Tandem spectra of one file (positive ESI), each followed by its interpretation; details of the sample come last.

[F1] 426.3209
247.171 [3]
337.252 [4] "C24H33O+ (loss of H11NO4)"
355.264 [100] "C24H35O2+ (loss of H9NO3)"
373.274 [48] "C24H37O3+ (loss of 2 H2O + NH3)"
391.283 [7] "C24H39O4+ (loss of H2O + NH3)"
426.320 [32] "precursor"
-> [M+NH4]+ of cholic acid (C24H40O5); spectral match. CC(CCC(=O)O)C1CCC2C3C(O)CC4CC(O)CCC4(C)C3CC(O)C12C. Observed at 0.5 min.

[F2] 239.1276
59.053 [15]
77.040 [8]
105.035 [56] "C7H5O+"
117.092 [3]
163.075 [100] "C10H11O2+ (loss of C3H8O2)"
-> Ion C13H19O4+, likely [M+H]+ of C13H18O4; structure open. Observed at 0.5 min.
Possible structures for C13H18O4 [M+H]+ (probability): 1-(2-hydroxypropoxy)propan-2-yl benzoate, CC(O)COCC(C)OC(=O)c1ccccc1 0.18; 1-(1-hydroxypropan-2-yloxy)propan-2-yl benzoate, CC(CO)OCC(C)OC(=O)c1ccccc1 0.05; 2-(2-hydroxypropoxy)propyl benzoate, CC(O)COC(C)COC(=O)c1ccccc1 0.03; 3-(3-hydroxypropoxy)propyl benzoate, O=C(OCCCOCCCO)c1ccccc1 0.03; not listed 0.71

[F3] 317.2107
131.086 [16] "C10H11+"
143.085 [9] "C11H11+"
145.099 [8]
149.096 [23] "C10H13O+"
157.099 [10]
159.115 [11]
173.131 [9]
197.130 [12]
253.191 [22]
256.963 [9]
271.166 [15]
271.207 [31] "C19H27O+ (loss of CH2O2)"
299.202 [48] "C20H27O2+ (loss of H2O)"
317.209 [100] "precursor"
-> Ion formula C20H29O3+; adduct and structure open. Observed at 0.6 min.

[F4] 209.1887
59.055 [3]
69.074 [3]
93.072 [4]
95.087 [8]
107.086 [5] "C8H11+"
109.101 [4] "C8H13+"
119.087 [4]
125.096 [10] "C8H13O+ (loss of C6H12)"
135.118 [14] "C10H15+ (loss of C4H10O)"
139.111 [5] "C9H15O+ (loss of C5H10)"
151.149 [3] "C11H19+ (loss of C3H6O)"
153.128 [23] "C10H17O+ (loss of C4H8)"
191.179 [4] "C14H23+ (loss of H2O)"
209.190 [100] "precursor"
-> Ion formula C14H25O+; adduct and structure open. Observed at 0.8 min.

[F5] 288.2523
57.074 [13]
83.088 [11]
93.073 [12]
95.088 [35]
107.087 [12]
109.103 [25]
121.103 [17]
135.117 [100] "C10H15+"
151.150 [11]
153.128 [74] "C10H17O+"
191.179 [88] "C14H23+ (loss of C2H11NO3)"
209.189 [40] "C14H25O+ (loss of C2H9NO2)"
253.217 [40] "C16H29O2+ (loss of H2O + NH3)"
288.252 [67] "precursor"
-> Ion formula C16H34NO3+; adduct and structure open. Observed at 0.9 min.

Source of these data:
Organism listed for the study: Homo sapiens/Rattus norvegicus
Sample: method: QTOF positive mode
Study: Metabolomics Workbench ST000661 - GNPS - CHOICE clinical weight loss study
